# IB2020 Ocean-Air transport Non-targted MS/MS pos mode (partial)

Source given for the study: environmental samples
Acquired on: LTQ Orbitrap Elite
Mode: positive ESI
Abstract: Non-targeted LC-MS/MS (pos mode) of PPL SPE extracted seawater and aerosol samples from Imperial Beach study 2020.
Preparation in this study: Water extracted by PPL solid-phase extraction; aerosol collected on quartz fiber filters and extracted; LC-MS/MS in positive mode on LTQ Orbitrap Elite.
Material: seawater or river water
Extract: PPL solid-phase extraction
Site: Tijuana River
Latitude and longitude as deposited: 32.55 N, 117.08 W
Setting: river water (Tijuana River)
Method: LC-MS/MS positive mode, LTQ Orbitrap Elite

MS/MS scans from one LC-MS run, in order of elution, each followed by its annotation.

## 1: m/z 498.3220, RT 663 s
> 384.2887 <100> [C25H38NO2+]
> 115.0385 <91> [C5H7O3+]
> 466.2934 <36> [C29H40NO4+ loss of CH4O]
> 498.3154 <31> [precursor]
> 352.2628 <13> [C24H34NO+]
> 438.2987 <12> [C28H40NO3+ loss of C2H4O2]
> 200.1428 <7> [C14H18N+]
> 434.2660 <6> [C28H36NO3+ loss of C2H8O2]
> 288.1956 <5> [C18H26NO2+]
> 87.0435 <4> [C4H7O2+]
> 406.2715 <3>
> 291.2303 <3>
> 286.1802 <2>
What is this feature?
The ion is C30H44NO5+.

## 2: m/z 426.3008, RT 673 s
> 426.2993 <100> [precursor]
> 384.2890 <20> [C25H38NO2+ loss of C2H2O]
> 352.2628 <13> [C24H34NO+ loss of C3H6O2]
> 394.2731 <11> [C26H36NO2+ loss of CH4O]
> 385.2922 <7>
> 328.1901 <5> [C20H26NO3+ loss of C7H14]
> 353.2661 <4>
> 395.2764 <4>
> 242.1535 <3> [C16H20NO+]
> 244.1692 <3> [C16H22NO+]
> 148.0752 <3> [C9H10NO+]
> 291.2312 <3> [C19H31O2+]
> 200.1430 <2> [C14H18N+]
> 202.1586 <2> [C14H20N+]
Best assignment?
Likely formula C27H39NO3 ([M+H]+, ion C27H40NO3+).

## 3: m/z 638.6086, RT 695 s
> 283.2627 <100> [C18H35O2+]
> 311.2939 <94> [C20H39O2+]
> 638.5991 <9> [precursor]
Annotation?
The ion is C40H80NO4+.
